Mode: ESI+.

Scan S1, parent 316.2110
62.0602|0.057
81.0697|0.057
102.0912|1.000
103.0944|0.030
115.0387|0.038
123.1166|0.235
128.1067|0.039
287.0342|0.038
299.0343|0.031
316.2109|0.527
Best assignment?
Likely formula C16H29NO5 ([M+H]+, ion C16H30NO5+). Class: Fatty Acyls. Confidence 0.90. Retention 1.9 min.
Peaks: 316.2109 C16H30NO5+ precursor; 123.1166 C9H15+ loss of C7H15NO5; 102.0912 C5H12NO+; 81.0697 C6H9+; 62.0602 C2H8NO+
Ranked candidates for C16H29NO5 [M+H]+: 0.11 COC(=O)CCC(=O)OCCN1C(C)(C)CC(O)CC1(C)C; 0.03 CC1(C)CC(OC(=O)CCCC(=O)O)CC(C)(C)N1CCO (in silico); 0.03 COC(=O)CCC(=O)OC1CC(C)(C)N(CCO)C(C)(C)C1 (in silico); 0.83 other

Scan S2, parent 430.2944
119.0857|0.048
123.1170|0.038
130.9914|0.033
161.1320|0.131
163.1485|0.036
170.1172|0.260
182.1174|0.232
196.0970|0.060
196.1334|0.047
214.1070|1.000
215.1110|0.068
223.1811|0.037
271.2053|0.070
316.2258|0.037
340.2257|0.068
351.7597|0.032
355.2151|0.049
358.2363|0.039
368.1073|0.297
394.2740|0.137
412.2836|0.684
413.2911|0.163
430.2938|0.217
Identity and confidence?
[M+H]+ of C26H39NO4; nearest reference CCC(C)c1c(O)c(C(=O)C2C3C(C)CC(C)CC3C=CC2C2(C)OC2C)c(O)n1C, or a close isomer. Retention 1.9 min.
Peaks: 430.2938 C26H40NO4+ precursor; 412.2836 C26H38NO3+ loss of H2O; 394.2740 C26H36NO2+ loss of 2 H2O; 358.2363 C22H32NO3+ loss of C4H8O; 340.2257 C22H30NO2+ loss of C4H10O2; 316.2258 C20H30NO2+ loss of C6H10O2; 214.1070 C10H16NO4+; 196.1334 C11H18NO2+; 196.0970 C10H14NO3+; 182.1174 C10H16NO2+; 170.1172 C9H16NO2+; 163.1485 C12H19+; 161.1320 C12H17+; 119.0857 C9H11+

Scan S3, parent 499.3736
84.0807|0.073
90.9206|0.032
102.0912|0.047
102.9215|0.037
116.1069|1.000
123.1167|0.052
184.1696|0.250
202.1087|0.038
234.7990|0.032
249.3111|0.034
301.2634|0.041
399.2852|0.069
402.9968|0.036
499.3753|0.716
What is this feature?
Likely formula C27H50N2O6 ([M+H]+, ion C27H51N2O6+). Confidence 0.91. Retention 1.9 min.
Peaks: 499.3753 C27H51N2O6+ precursor; 399.2852 C21H39N2O5+ loss of C6H12O; 184.1696 C11H22NO+; 123.1167 C9H15+; 116.1069 C6H14NO+; 102.0912 C5H12NO+; 84.0807 C5H10N+

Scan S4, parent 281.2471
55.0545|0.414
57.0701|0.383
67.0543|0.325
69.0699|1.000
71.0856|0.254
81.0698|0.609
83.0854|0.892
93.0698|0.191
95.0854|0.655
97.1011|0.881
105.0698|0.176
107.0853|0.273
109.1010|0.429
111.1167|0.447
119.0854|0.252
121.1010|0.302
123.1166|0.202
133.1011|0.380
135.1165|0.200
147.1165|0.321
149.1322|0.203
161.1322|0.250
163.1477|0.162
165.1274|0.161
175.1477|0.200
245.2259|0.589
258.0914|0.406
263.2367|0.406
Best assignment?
Composition C18H33O2+; not identified further. Class: Fatty Acyls. Confidence 1.00. Retention 1.9 min.
Peaks: 263.2367 C18H31O+ loss of H2O; 245.2259 C18H29+ loss of 2 H2O; 165.1274 C11H17O+ loss of C7H16O; 163.1477 C12H19+ loss of C6H14O2; 149.1322 C11H17+ loss of C7H16O2; 147.1165 C11H15+ loss of C7H18O2; 135.1165 C10H15+ loss of C8H18O2; 133.1011 C10H13+ loss of C8H20O2; 123.1166 C9H15+ loss of C9H18O2; 119.0854 C9H11+ loss of C9H22O2; 111.1167 C8H15+ loss of C10H18O2; 109.1010 C8H13+ loss of C10H20O2; 107.0853 C8H11+ loss of C10H22O2; 105.0698 C8H9+ loss of C10H24O2; 97.1011 C7H13+ loss of C11H20O2; 95.0854 C7H11+ loss of C11H22O2; 93.0698 C7H9+ loss of C11H24O2; 83.0854 C6H11+ loss of C12H22O2; 81.0698 C6H9+; 71.0856 C5H11+; 69.0699 C5H9+; 67.0543 C5H7+; 57.0701 C4H9+; 55.0545 C4H7+

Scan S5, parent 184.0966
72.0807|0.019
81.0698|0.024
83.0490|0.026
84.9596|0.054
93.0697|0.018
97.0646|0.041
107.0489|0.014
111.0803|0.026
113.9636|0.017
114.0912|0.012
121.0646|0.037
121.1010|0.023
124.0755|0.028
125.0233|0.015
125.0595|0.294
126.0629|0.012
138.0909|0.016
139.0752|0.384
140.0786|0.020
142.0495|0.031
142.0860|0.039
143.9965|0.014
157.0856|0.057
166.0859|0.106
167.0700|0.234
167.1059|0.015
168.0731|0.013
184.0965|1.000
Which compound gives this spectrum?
Likely formula C9H13NO3 ([M+H]+, ion C9H14NO3+). Confidence 0.92. Retention 1.9 min.
Peaks: 184.0965 C9H14NO3+ precursor; 167.0700 C9H11O3+ loss of NH3; 166.0859 C9H12NO2+ loss of H2O; 157.0856 C8H13O3+ loss of HCN; 142.0860 C7H12NO2+ loss of C2H2O; 142.0495 C6H8NO3+ loss of C3H6; 139.0752 C8H11O2+ loss of CH3NO; 138.0909 C8H12NO+ loss of CH2O2; 125.0595 C7H9O2+ loss of C2H5NO; 124.0755 C7H10NO+ loss of C2H4O2; 121.0646 C8H9O+ loss of CH5NO2; 111.0803 C7H11O+ loss of C2H3NO2; 97.0646 C6H9O+ loss of C3H5NO2; 93.0697 C7H9+ loss of C2H5NO3; 83.0490 C5H7O+ loss of C4H7NO2; 81.0698 C6H9+ loss of C3H5NO3; 72.0807 C4H10N+ loss of C5H4O3
Ranked candidates for C9H13NO3 [M+H]+: 0.15 3-Aipta, CC(=O)C1=C(O)C(C(C)C)NC1=O; 0.85 other

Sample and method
Organism or sample type: Alternaria
Instrument: Q Exactive
Material: fungal culture extract
Extract: ethyl acetate
Method: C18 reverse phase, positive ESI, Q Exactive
Time: 3 weeks
Dataset: Chemical and Genetic Fungal Diversity
Repository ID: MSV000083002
